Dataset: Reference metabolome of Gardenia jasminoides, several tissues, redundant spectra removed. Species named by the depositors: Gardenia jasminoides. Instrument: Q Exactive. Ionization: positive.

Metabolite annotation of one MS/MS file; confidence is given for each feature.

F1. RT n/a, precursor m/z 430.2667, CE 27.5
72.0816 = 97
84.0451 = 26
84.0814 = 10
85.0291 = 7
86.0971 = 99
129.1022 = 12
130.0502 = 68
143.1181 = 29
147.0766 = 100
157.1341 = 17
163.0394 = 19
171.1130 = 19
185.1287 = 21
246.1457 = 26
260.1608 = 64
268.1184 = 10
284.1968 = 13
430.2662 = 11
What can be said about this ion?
Likely formula C19H35N5O6 ([M+H]+, ion C19H36N5O6+).
Peaks:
  m/z 72.0816 C4H10N+
  m/z 84.0451 C4H6NO+
  m/z 84.0814 C5H10N+
  m/z 85.0291 C4H5O2+
  m/z 86.0971 C5H12N+
  m/z 129.1022 C6H13N2O+
  m/z 130.0502 C5H8NO3+
  m/z 143.1181 C7H15N2O+
  m/z 147.0766 C5H11N2O3+
  m/z 157.1341 C8H17N2O+
  m/z 163.0394 C9H7O3+
  m/z 171.1130 C8H15N2O2+
  m/z 185.1287 C9H17N2O2+
  m/z 246.1457 C10H20N3O4+ loss of C9H16N2O2
  m/z 260.1608 C11H22N3O4+ loss of C8H14N2O2
  m/z 268.1184 C13H18NO5+ loss of C6H18N4O
  m/z 284.1968 C14H26N3O3+ loss of C5H10N2O3
  m/z 430.2662 precursor

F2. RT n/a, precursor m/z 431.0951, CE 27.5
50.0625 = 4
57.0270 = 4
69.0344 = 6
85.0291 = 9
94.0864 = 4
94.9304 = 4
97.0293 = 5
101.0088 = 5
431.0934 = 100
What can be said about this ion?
Unassigned.

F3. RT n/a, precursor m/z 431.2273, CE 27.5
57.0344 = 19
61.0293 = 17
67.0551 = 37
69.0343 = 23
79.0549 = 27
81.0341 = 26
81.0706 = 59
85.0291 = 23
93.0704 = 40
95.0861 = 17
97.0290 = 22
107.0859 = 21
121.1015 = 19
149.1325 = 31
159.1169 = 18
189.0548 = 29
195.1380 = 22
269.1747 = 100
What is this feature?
Ion formula C21H35O9+; adduct and structure open.
Peaks:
  m/z 57.0344 C3H5O+
  m/z 61.0293 C2H5O2+
  m/z 67.0551 C5H7+
  m/z 69.0343 C4H5O+
  m/z 79.0549 C6H7+
  m/z 81.0341 C5H5O+
  m/z 81.0706 C6H9+
  m/z 85.0291 C4H5O2+
  m/z 93.0704 C7H9+
  m/z 95.0861 C7H11+
  m/z 97.0290 C5H5O2+
  m/z 107.0859 C8H11+
  m/z 121.1015 C9H13+
  m/z 149.1325 C11H17+
  m/z 159.1169 C12H15+
  m/z 189.0548 C11H9O3+
  m/z 195.1380 C12H19O2+
  m/z 269.1747 C15H25O4+ loss of C6H10O5

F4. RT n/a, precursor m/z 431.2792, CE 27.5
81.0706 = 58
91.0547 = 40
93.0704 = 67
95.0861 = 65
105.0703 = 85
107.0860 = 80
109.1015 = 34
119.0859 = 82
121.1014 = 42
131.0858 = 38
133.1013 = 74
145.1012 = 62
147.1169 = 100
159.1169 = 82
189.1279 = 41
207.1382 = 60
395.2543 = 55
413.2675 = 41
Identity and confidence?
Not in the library, but it fragments like Bufalin (CC12CCC(O)CC1CCC1C2CCC2(C)C(c3ccc(=O)oc3)CCC12O) offset by +44.0262 = +C2H4O. Likely C26H38O5, observed as [M+H]+. The scaffold is a hypothesis.
Peaks:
  m/z 81.0706 C6H9+
  m/z 91.0547 C7H7+
  m/z 93.0704 C7H9+
  m/z 95.0861 C7H11+
  m/z 105.0703 C8H9+
  m/z 107.0860 C8H11+
  m/z 109.1015 C8H13+
  m/z 119.0859 C9H11+
  m/z 121.1014 C9H13+
  m/z 131.0858 C10H11+
  m/z 133.1013 C10H13+
  m/z 145.1012 C11H13+
  m/z 147.1169 C11H15+
  m/z 159.1169 C12H15+
  m/z 189.1279 C13H17O+

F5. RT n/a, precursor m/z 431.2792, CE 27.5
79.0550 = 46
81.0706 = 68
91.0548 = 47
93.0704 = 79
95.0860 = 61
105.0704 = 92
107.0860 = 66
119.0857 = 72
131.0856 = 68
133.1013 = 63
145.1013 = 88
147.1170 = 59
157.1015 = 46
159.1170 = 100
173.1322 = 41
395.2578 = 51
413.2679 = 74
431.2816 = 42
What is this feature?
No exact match. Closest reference: Bufalin, CC12CCC(O)CC1CCC1C2CCC2(C)C(c3ccc(=O)oc3)CCC12O ([M+H]+ 387.2530), shifted by +44.0262 (+C2H4O). Formula C26H38O5, [M+H]+. The scaffold is a hypothesis.
Peaks:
  m/z 79.0550 C6H7+
  m/z 81.0706 C6H9+
  m/z 91.0548 C7H7+
  m/z 93.0704 C7H9+
  m/z 95.0860 C7H11+
  m/z 105.0704 C8H9+
  m/z 107.0860 C8H11+
  m/z 119.0857 C9H11+
  m/z 131.0856 C10H11+
  m/z 133.1013 C10H13+
  m/z 145.1013 C11H13+
  m/z 147.1170 C11H15+
  m/z 157.1015 C12H13+
  m/z 159.1170 C12H15+
  m/z 173.1322 C13H17+
  m/z 395.2578 C26H35O3+ loss of 2 H2O
  m/z 431.2816 precursor

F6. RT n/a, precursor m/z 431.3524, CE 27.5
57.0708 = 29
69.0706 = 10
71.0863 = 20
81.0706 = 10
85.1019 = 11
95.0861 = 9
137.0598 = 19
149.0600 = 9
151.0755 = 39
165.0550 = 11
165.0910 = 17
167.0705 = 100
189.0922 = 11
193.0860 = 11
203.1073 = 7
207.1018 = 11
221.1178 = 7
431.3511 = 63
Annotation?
Ion formula C28H47O3+; adduct and structure open.
Peaks:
  m/z 57.0708 C4H9+
  m/z 69.0706 C5H9+
  m/z 71.0863 C5H11+
  m/z 81.0706 C6H9+
  m/z 85.1019 C6H13+
  m/z 95.0861 C7H11+
  m/z 137.0598 C8H9O2+
  m/z 149.0600 C9H9O2+
  m/z 151.0755 C9H11O2+
  m/z 165.0550 C9H9O3+
  m/z 165.0910 C10H13O2+
  m/z 167.0705 C9H11O3+
  m/z 189.0922 C12H13O2+
  m/z 193.0860 C11H13O3+
  m/z 203.1073 C13H15O2+
  m/z 207.1018 C12H15O3+
  m/z 221.1178 C13H17O3+
  m/z 431.3511 precursor

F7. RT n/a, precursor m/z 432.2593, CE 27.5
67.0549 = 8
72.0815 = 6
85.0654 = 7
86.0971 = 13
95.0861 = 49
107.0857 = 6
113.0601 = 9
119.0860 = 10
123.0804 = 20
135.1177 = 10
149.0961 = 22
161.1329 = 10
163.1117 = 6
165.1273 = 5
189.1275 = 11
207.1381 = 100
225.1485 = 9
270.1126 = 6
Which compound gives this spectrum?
Likely formula C21H34O8 ([M+NH4]+, ion C21H38NO8+).
Peaks:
  m/z 67.0549 C5H7+
  m/z 85.0654 C5H9O+
  m/z 95.0861 C7H11+
  m/z 107.0857 C8H11+
  m/z 113.0601 C6H9O2+
  m/z 119.0860 C9H11+
  m/z 123.0804 C8H11O+
  m/z 135.1177 C10H15+
  m/z 149.0961 C10H13O+
  m/z 161.1329 C12H17+
  m/z 163.1117 C11H15O+
  m/z 165.1273 C11H17O+
  m/z 189.1275 C13H17O+
  m/z 207.1381 C13H19O2+
  m/z 225.1485 C13H21O3+

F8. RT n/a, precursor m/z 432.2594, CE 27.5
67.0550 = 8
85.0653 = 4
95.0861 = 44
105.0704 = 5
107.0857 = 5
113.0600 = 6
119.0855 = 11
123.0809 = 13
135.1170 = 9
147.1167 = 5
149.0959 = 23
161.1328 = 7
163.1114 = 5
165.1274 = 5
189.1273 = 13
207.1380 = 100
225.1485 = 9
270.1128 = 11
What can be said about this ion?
Likely formula C21H34O8 ([M+NH4]+, ion C21H38NO8+).
Peaks:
  m/z 67.0550 C5H7+
  m/z 85.0653 C5H9O+
  m/z 95.0861 C7H11+
  m/z 105.0704 C8H9+
  m/z 107.0857 C8H11+
  m/z 113.0600 C6H9O2+
  m/z 119.0855 C9H11+
  m/z 123.0809 C8H11O+
  m/z 135.1170 C10H15+
  m/z 147.1167 C11H15+
  m/z 149.0959 C10H13O+
  m/z 161.1328 C12H17+
  m/z 163.1114 C11H15O+
  m/z 165.1274 C11H17O+
  m/z 189.1273 C13H17O+
  m/z 207.1380 C13H19O2+
  m/z 225.1485 C13H21O3+

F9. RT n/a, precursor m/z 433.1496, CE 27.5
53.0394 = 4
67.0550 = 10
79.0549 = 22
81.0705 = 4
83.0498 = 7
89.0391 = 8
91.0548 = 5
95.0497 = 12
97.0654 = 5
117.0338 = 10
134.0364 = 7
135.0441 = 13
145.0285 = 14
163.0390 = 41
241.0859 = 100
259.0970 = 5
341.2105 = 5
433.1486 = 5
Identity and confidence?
Likely formula C22H24O9 ([M+H]+, ion C22H25O9+).
Peaks:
  m/z 53.0394 C4H5+
  m/z 67.0550 C5H7+
  m/z 79.0549 C6H7+
  m/z 81.0705 C6H9+
  m/z 83.0498 C5H7O+
  m/z 89.0391 C7H5+
  m/z 91.0548 C7H7+
  m/z 95.0497 C6H7O+
  m/z 97.0654 C6H9O+
  m/z 117.0338 C8H5O+
  m/z 135.0441 C8H7O2+
  m/z 145.0285 C9H5O2+
  m/z 163.0390 C9H7O3+
  m/z 241.0859 C15H13O3+ loss of C7H12O6
  m/z 259.0970 C15H15O4+ loss of C7H10O5
  m/z 433.1486 precursor

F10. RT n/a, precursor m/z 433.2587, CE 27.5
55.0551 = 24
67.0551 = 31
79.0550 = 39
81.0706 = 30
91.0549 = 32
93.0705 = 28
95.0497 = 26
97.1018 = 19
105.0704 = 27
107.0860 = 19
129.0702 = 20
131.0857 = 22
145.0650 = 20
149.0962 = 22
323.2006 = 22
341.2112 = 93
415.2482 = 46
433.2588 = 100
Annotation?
Ion formula C25H37O6+; adduct and structure open.
Peaks:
  m/z 55.0551 C4H7+
  m/z 67.0551 C5H7+
  m/z 79.0550 C6H7+
  m/z 81.0706 C6H9+
  m/z 91.0549 C7H7+
  m/z 93.0705 C7H9+
  m/z 95.0497 C6H7O+
  m/z 97.1018 C7H13+
  m/z 105.0704 C8H9+
  m/z 107.0860 C8H11+
  m/z 129.0702 C10H9+
  m/z 131.0857 C10H11+
  m/z 145.0650 C10H9O+
  m/z 149.0962 C10H13O+
  m/z 323.2006 C22H27O2+ loss of C3H10O4
  m/z 341.2112 C22H29O3+ loss of C3H8O3
  m/z 415.2482 C25H35O5+ loss of H2O
  m/z 433.2588 precursor

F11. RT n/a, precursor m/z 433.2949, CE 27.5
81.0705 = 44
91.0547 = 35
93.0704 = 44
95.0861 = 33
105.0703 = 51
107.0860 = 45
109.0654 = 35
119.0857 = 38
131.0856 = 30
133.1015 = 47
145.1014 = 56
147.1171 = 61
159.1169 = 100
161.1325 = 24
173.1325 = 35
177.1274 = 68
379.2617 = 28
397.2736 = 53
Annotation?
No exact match. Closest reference: Gamabufotalin, CC12CCC(O)CC1CCC1C2C(O)CC2(C)C(c3ccc(=O)oc3)CCC12O ([M+H]+ 403.2479), shifted by +30.0470 (+C2H6). Ion C26H41O5+, neutral C26H40O5. The formula is firmer than the structure.
Peaks:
  m/z 81.0705 C6H9+
  m/z 91.0547 C7H7+
  m/z 93.0704 C7H9+
  m/z 95.0861 C7H11+
  m/z 105.0703 C8H9+
  m/z 107.0860 C8H11+
  m/z 119.0857 C9H11+
  m/z 131.0856 C10H11+
  m/z 133.1015 C10H13+
  m/z 145.1014 C11H13+
  m/z 147.1171 C11H15+
  m/z 159.1169 C12H15+
  m/z 161.1325 C12H17+
  m/z 173.1325 C13H17+
  m/z 177.1274 C12H17O+

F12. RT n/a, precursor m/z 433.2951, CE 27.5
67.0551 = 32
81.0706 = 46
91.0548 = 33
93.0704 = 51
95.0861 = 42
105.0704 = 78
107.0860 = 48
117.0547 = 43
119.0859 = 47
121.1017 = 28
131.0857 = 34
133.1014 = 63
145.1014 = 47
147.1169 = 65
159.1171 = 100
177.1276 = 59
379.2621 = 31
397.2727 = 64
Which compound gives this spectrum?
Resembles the [M+H-H2O]+ spectrum of cholic acid (CC(CCC(=O)O)C1CCC2C3C(O)CC4CC(O)CCC4(C)C3CC(O)C12C, m/z 391.2843); the precursor differs by +C2H2O. That gives C26H41O5+. The formula is firmer than the structure.
Peaks:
  m/z 67.0551 C5H7+
  m/z 81.0706 C6H9+
  m/z 91.0548 C7H7+
  m/z 93.0704 C7H9+
  m/z 95.0861 C7H11+
  m/z 105.0704 C8H9+
  m/z 107.0860 C8H11+
  m/z 119.0859 C9H11+
  m/z 121.1017 C9H13+
  m/z 131.0857 C10H11+
  m/z 133.1014 C10H13+
  m/z 145.1014 C11H13+
  m/z 147.1169 C11H15+
  m/z 159.1171 C12H15+
  m/z 177.1276 C12H17O+

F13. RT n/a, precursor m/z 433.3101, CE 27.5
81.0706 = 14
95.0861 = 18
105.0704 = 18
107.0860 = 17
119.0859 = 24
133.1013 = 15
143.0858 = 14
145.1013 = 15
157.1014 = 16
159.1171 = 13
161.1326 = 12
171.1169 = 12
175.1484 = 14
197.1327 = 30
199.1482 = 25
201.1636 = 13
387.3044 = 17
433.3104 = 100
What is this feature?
Ion formula C30H41O2+; adduct and structure open.
Peaks:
  m/z 81.0706 C6H9+
  m/z 95.0861 C7H11+
  m/z 105.0704 C8H9+
  m/z 107.0860 C8H11+
  m/z 119.0859 C9H11+
  m/z 133.1013 C10H13+
  m/z 143.0858 C11H11+
  m/z 145.1013 C11H13+
  m/z 157.1014 C12H13+
  m/z 159.1171 C12H15+
  m/z 161.1326 C12H17+
  m/z 171.1169 C13H15+
  m/z 175.1484 C13H19+
  m/z 197.1327 C15H17+
  m/z 199.1482 C15H19+
  m/z 201.1636 C15H21+
  m/z 387.3044 C29H39+ loss of CH2O2
  m/z 433.3104 precursor

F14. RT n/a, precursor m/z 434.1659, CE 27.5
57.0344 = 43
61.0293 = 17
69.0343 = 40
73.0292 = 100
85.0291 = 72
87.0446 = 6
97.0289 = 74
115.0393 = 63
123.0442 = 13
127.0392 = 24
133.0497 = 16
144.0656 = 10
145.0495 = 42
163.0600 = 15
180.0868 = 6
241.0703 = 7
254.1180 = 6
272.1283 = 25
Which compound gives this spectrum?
Ion formula C18H28NO11+; adduct and structure open. Class: Organooxygen compounds.
Peaks:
  m/z 57.0344 C3H5O+
  m/z 61.0293 C2H5O2+
  m/z 69.0343 C4H5O+
  m/z 73.0292 C3H5O2+
  m/z 85.0291 C4H5O2+
  m/z 87.0446 C4H7O2+
  m/z 97.0289 C5H5O2+
  m/z 115.0393 C5H7O3+
  m/z 123.0442 C7H7O2+
  m/z 127.0392 C6H7O3+
  m/z 133.0497 C5H9O4+
  m/z 145.0495 C6H9O4+
  m/z 163.0600 C6H11O5+
  m/z 180.0868 C6H14NO5+
  m/z 241.0703 C11H13O6+ loss of C7H15NO5
  m/z 254.1180 C16H16NO2+ loss of C2H12O9
  m/z 272.1283 C16H18NO3+ loss of C2H10O8

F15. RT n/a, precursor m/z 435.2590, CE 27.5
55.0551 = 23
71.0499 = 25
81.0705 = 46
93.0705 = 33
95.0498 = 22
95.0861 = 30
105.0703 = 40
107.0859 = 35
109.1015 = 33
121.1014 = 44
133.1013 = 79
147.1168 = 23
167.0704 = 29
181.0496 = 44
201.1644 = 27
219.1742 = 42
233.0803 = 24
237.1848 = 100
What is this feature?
Likely formula C21H38O9 ([M+H]+, ion C21H39O9+).
Peaks:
  m/z 55.0551 C4H7+
  m/z 71.0499 C4H7O+
  m/z 81.0705 C6H9+
  m/z 93.0705 C7H9+
  m/z 95.0498 C6H7O+
  m/z 95.0861 C7H11+
  m/z 105.0703 C8H9+
  m/z 107.0859 C8H11+
  m/z 109.1015 C8H13+
  m/z 121.1014 C9H13+
  m/z 133.1013 C10H13+
  m/z 147.1168 C11H15+
  m/z 167.0704 C9H11O3+
  m/z 181.0496 C9H9O4+
  m/z 201.1644 C15H21+
  m/z 219.1742 C15H23O+
  m/z 237.1848 C15H25O2+ loss of C6H14O7

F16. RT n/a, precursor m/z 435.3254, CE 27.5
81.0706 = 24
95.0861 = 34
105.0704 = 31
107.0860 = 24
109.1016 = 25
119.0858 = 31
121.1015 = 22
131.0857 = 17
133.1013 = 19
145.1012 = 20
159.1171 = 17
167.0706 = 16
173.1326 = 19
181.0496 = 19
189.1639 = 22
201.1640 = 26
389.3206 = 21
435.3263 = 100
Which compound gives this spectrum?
Ion formula C30H43O2+; adduct and structure open.
Peaks:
  m/z 81.0706 C6H9+
  m/z 95.0861 C7H11+
  m/z 105.0704 C8H9+
  m/z 107.0860 C8H11+
  m/z 109.1016 C8H13+
  m/z 119.0858 C9H11+
  m/z 121.1015 C9H13+
  m/z 131.0857 C10H11+
  m/z 133.1013 C10H13+
  m/z 145.1012 C11H13+
  m/z 159.1171 C12H15+
  m/z 173.1326 C13H17+
  m/z 189.1639 C14H21+
  m/z 201.1640 C15H21+
  m/z 389.3206 C29H41+ loss of CH2O2
  m/z 435.3263 precursor

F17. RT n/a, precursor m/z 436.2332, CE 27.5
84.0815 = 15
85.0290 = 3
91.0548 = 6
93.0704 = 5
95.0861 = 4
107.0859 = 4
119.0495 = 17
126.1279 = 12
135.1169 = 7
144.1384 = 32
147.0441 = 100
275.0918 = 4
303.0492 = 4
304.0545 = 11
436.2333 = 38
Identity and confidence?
Likely formula C23H33NO7 ([M+H]+, ion C23H34NO7+).
Peaks:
  m/z 84.0815 C5H10N+
  m/z 91.0548 C7H7+
  m/z 93.0704 C7H9+
  m/z 95.0861 C7H11+
  m/z 107.0859 C8H11+
  m/z 119.0495 C8H7O+
  m/z 126.1279 C8H16N+
  m/z 135.1169 C10H15+
  m/z 144.1384 C8H18NO+
  m/z 147.0441 C9H7O2+
  m/z 275.0918 C15H15O5+ loss of C8H19NO2
  m/z 436.2333 precursor

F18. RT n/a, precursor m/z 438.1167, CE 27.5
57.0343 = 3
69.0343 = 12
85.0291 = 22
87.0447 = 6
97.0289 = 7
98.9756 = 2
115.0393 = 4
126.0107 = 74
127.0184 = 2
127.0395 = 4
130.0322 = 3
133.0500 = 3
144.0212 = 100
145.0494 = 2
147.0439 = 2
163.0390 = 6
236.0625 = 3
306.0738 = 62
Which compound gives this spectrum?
Likely formula C17H24ClNO10 ([M+H]+, ion C17H25ClNO10+). Class: Organooxygen compounds.
Ranked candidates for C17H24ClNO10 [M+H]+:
  OC1COC(OCC2OC(OCc3ccc(Cl)nc3)C(O)C(O)C2O)C(O)C1O (in silico) 20%
  other 80%
Peaks:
  m/z 69.0343 C4H5O+
  m/z 85.0291 C4H5O2+
  m/z 87.0447 C4H7O2+
  m/z 97.0289 C5H5O2+
  m/z 115.0393 C5H7O3+
  m/z 126.0107 C6H5ClN+
  m/z 144.0212 C6H7ClNO+
  m/z 163.0390 C9H7O3+
  m/z 306.0738 C12H17ClNO6+ loss of C5H8O4

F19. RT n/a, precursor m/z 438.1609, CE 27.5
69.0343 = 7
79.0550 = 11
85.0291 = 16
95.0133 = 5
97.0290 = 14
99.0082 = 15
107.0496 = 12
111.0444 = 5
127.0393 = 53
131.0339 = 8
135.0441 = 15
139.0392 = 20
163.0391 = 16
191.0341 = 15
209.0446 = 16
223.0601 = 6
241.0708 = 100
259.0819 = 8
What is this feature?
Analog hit: Feretoside | COC(=O)C1=COC(OC2OC(CO)C(O)C(O)C2O)C2C(CO)=CC(O)C12 | [M+NH4]+ | delta +15.9949 | +O. So [M+NH4]+ of C17H24O12. Treat the relationship as a lead only.
Peaks:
  m/z 69.0343 C4H5O+
  m/z 79.0550 C6H7+
  m/z 85.0291 C4H5O2+
  m/z 97.0290 C5H5O2+
  m/z 99.0082 C4H3O3+
  m/z 107.0496 C7H7O+
  m/z 111.0444 C6H7O2+
  m/z 131.0339 C5H7O4+
  m/z 135.0441 C8H7O2+
  m/z 139.0392 C7H7O3+
  m/z 163.0391 C9H7O3+
  m/z 191.0341 C10H7O4+
  m/z 209.0446 C10H9O5+
  m/z 223.0601 C11H11O5+
  m/z 241.0708 C11H13O6+ loss of C6H15NO6

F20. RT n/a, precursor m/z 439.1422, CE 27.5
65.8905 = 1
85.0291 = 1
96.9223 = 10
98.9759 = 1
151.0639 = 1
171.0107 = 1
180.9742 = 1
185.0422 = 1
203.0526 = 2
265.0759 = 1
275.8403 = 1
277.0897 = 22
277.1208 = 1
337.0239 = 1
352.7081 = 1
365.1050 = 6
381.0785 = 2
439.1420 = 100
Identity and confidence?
Likely formula C15H28O13 ([M+Na]+, ion C15H28NaO13+).
Peaks:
  m/z 85.0291 C4H5O2+
  m/z 185.0422 C6H10NaO5+
  m/z 203.0526 C6H12NaO6+
  m/z 277.0897 C9H18NaO8+ loss of C6H10O5
  m/z 439.1420 precursor

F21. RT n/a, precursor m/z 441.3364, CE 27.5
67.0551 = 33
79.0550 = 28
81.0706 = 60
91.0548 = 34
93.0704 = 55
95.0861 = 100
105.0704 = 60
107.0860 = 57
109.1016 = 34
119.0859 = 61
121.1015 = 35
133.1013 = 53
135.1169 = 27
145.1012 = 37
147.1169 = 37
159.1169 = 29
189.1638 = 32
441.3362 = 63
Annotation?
Ion formula C29H45O3+; adduct and structure open.
Peaks:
  m/z 67.0551 C5H7+
  m/z 79.0550 C6H7+
  m/z 81.0706 C6H9+
  m/z 91.0548 C7H7+
  m/z 93.0704 C7H9+
  m/z 95.0861 C7H11+
  m/z 105.0704 C8H9+
  m/z 107.0860 C8H11+
  m/z 109.1016 C8H13+
  m/z 119.0859 C9H11+
  m/z 121.1015 C9H13+
  m/z 133.1013 C10H13+
  m/z 135.1169 C10H15+
  m/z 145.1012 C11H13+
  m/z 147.1169 C11H15+
  m/z 159.1169 C12H15+
  m/z 189.1638 C14H21+
  m/z 441.3362 precursor

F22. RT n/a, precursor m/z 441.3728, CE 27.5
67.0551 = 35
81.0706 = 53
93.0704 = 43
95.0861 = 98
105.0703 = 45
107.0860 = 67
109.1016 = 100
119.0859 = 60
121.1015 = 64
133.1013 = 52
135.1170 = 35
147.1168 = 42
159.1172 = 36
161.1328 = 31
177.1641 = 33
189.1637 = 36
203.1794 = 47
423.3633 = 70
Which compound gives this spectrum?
Ion formula C30H49O2+; adduct and structure open. Class: Prenol lipids.
Peaks:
  m/z 67.0551 C5H7+
  m/z 81.0706 C6H9+
  m/z 93.0704 C7H9+
  m/z 95.0861 C7H11+
  m/z 105.0703 C8H9+
  m/z 107.0860 C8H11+
  m/z 109.1016 C8H13+
  m/z 119.0859 C9H11+
  m/z 121.1015 C9H13+
  m/z 133.1013 C10H13+
  m/z 135.1170 C10H15+
  m/z 147.1168 C11H15+
  m/z 159.1172 C12H15+
  m/z 161.1328 C12H17+
  m/z 177.1641 C13H21+
  m/z 189.1637 C14H21+
  m/z 203.1794 C15H23+
  m/z 423.3633 C30H47O+ loss of H2O

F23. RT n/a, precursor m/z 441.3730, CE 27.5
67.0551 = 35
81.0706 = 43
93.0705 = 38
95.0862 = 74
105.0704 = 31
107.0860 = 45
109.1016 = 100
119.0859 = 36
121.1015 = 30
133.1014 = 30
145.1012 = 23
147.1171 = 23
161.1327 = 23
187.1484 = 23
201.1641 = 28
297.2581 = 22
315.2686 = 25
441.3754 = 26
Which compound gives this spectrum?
Likely formula C30H48O2 ([M+H]+, ion C30H49O2+). Class: Prenol lipids.
Ranked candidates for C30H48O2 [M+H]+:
  allobetulone, CC1(C)CCC23CCC4(C)C(CCC5C6(C)CCC(=O)C(C)(C)C6CCC54C)C2C1OC3 8%
  Canophyllal, CC1C(=O)CCC2C1(C)CCC1C2(C)CCC2(C)C3CC(C)(C)CCC3(C=O)CCC12C 6%
  other 86%
Peaks:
  m/z 67.0551 C5H7+
  m/z 81.0706 C6H9+
  m/z 93.0705 C7H9+
  m/z 95.0862 C7H11+
  m/z 105.0704 C8H9+
  m/z 107.0860 C8H11+
  m/z 109.1016 C8H13+
  m/z 119.0859 C9H11+
  m/z 121.1015 C9H13+
  m/z 133.1014 C10H13+
  m/z 145.1012 C11H13+
  m/z 147.1171 C11H15+
  m/z 161.1327 C12H17+
  m/z 187.1484 C14H19+
  m/z 201.1641 C15H21+
  m/z 297.2581 C22H33+ loss of C8H16O2
  m/z 315.2686 C22H35O+ loss of C8H14O
  m/z 441.3754 precursor

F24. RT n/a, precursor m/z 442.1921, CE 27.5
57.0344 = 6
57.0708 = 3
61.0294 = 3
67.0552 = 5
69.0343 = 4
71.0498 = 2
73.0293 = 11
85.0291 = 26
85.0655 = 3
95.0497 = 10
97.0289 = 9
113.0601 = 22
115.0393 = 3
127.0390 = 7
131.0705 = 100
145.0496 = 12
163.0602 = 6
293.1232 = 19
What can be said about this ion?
Likely formula C17H28O12 ([M+NH4]+, ion C17H32NO12+).
Peaks:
  m/z 57.0344 C3H5O+
  m/z 67.0552 C5H7+
  m/z 69.0343 C4H5O+
  m/z 73.0293 C3H5O2+
  m/z 85.0291 C4H5O2+
  m/z 95.0497 C6H7O+
  m/z 97.0289 C5H5O2+
  m/z 113.0601 C6H9O2+
  m/z 127.0390 C6H7O3+
  m/z 131.0705 C6H11O3+
  m/z 145.0496 C6H9O4+
  m/z 163.0602 C6H11O5+
  m/z 293.1232 C12H21O8+ loss of C5H11NO4

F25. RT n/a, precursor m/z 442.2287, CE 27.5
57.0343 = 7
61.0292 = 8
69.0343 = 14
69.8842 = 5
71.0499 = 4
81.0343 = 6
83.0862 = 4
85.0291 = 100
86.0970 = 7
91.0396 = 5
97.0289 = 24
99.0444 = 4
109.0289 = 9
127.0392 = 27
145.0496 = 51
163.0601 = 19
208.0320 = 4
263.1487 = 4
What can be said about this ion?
Likely formula C18H32O11 ([M+NH4]+, ion C18H36NO11+). Class: Fatty Acyls.
Peaks:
  m/z 57.0343 C3H5O+
  m/z 61.0292 C2H5O2+
  m/z 69.0343 C4H5O+
  m/z 71.0499 C4H7O+
  m/z 81.0343 C5H5O+
  m/z 83.0862 C6H11+
  m/z 85.0291 C4H5O2+
  m/z 91.0396 C3H7O3+
  m/z 97.0289 C5H5O2+
  m/z 99.0444 C5H7O2+
  m/z 109.0289 C6H5O2+
  m/z 127.0392 C6H7O3+
  m/z 145.0496 C6H9O4+
  m/z 163.0601 C6H11O5+
  m/z 263.1487 C12H23O6+ loss of C6H13NO5

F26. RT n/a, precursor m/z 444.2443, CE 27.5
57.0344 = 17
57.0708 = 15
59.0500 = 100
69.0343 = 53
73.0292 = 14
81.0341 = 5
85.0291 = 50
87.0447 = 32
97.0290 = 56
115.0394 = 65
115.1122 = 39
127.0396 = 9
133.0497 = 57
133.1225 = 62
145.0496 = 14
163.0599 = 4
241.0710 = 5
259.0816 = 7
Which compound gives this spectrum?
Likely formula C18H34O11 ([M+NH4]+, ion C18H38NO11+).
Peaks:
  m/z 57.0344 C3H5O+
  m/z 57.0708 C4H9+
  m/z 59.0500 C3H7O+
  m/z 69.0343 C4H5O+
  m/z 73.0292 C3H5O2+
  m/z 81.0341 C5H5O+
  m/z 85.0291 C4H5O2+
  m/z 87.0447 C4H7O2+
  m/z 97.0290 C5H5O2+
  m/z 115.0394 C5H7O3+
  m/z 115.1122 C7H15O+
  m/z 127.0396 C6H7O3+
  m/z 133.0497 C5H9O4+
  m/z 133.1225 C7H17O2+
  m/z 145.0496 C6H9O4+
  m/z 241.0710 C11H13O6+

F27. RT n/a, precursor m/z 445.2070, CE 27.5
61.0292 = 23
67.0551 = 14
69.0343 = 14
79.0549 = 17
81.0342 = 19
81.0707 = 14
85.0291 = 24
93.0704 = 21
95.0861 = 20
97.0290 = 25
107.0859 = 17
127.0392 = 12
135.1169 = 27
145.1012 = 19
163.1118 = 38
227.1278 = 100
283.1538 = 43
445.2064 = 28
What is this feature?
Best ion formula, uncertain: C21H33O10+.
Peaks:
  m/z 61.0292 C2H5O2+
  m/z 67.0551 C5H7+
  m/z 69.0343 C4H5O+
  m/z 79.0549 C6H7+
  m/z 81.0342 C5H5O+
  m/z 81.0707 C6H9+
  m/z 85.0291 C4H5O2+
  m/z 93.0704 C7H9+
  m/z 95.0861 C7H11+
  m/z 97.0290 C5H5O2+
  m/z 107.0859 C8H11+
  m/z 127.0392 C6H7O3+
  m/z 135.1169 C10H15+
  m/z 145.1012 C11H13+
  m/z 163.1118 C11H15O+
  m/z 227.1278 C12H19O4+
  m/z 283.1538 C15H23O5+ loss of C6H10O5
  m/z 445.2064 precursor

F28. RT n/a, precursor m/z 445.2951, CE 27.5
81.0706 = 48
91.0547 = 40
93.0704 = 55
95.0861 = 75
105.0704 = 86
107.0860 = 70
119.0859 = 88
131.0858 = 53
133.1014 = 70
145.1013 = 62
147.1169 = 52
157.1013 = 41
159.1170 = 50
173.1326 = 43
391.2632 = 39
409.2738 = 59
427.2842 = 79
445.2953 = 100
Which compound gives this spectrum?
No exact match. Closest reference: Bufalin, CC12CCC(O)CC1CCC1C2CCC2(C)C(c3ccc(=O)oc3)CCC12O ([M+H]+ 387.2530), shifted by +58.0419 (+C3H6O). So [M+H]+ of C27H40O5. The scaffold is a hypothesis.
Peaks:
  m/z 81.0706 C6H9+
  m/z 91.0547 C7H7+
  m/z 93.0704 C7H9+
  m/z 95.0861 C7H11+
  m/z 105.0704 C8H9+
  m/z 107.0860 C8H11+
  m/z 119.0859 C9H11+
  m/z 131.0858 C10H11+
  m/z 133.1014 C10H13+
  m/z 145.1013 C11H13+
  m/z 147.1169 C11H15+
  m/z 157.1013 C12H13+
  m/z 159.1170 C12H15+
  m/z 173.1326 C13H17+
  m/z 409.2738 C27H37O3+ loss of 2 H2O
  m/z 427.2842 C27H39O4+ loss of H2O
  m/z 445.2953 precursor

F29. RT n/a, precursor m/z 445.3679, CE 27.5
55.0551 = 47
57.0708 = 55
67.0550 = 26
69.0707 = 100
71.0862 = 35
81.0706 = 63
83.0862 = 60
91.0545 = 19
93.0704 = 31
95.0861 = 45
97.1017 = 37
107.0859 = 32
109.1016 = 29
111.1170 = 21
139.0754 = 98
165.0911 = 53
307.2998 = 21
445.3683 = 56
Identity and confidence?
Ion formula C29H49O3+; adduct and structure open.
Ranked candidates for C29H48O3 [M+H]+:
  Cc1c(C)c2c(c(C=O)c1O)CCC(C)(CCCC(C)CCCC(C)CCCC(C)C)O2 8%
  CC(=CCC1=C(C)C(=O)C2(C)OC2(C)C1=O)CCCC(C)CCCC(C)CCCC(C)C 4%
  other 88%
Peaks:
  m/z 55.0551 C4H7+
  m/z 57.0708 C4H9+
  m/z 67.0550 C5H7+
  m/z 69.0707 C5H9+
  m/z 71.0862 C5H11+
  m/z 81.0706 C6H9+
  m/z 83.0862 C6H11+
  m/z 91.0545 C7H7+
  m/z 93.0704 C7H9+
  m/z 95.0861 C7H11+
  m/z 97.1017 C7H13+
  m/z 107.0859 C8H11+
  m/z 109.1016 C8H13+
  m/z 111.1170 C8H15+
  m/z 139.0754 C8H11O2+
  m/z 165.0911 C10H13O2+
  m/z 307.2998 C21H39O+ loss of C8H10O2
  m/z 445.3683 precursor
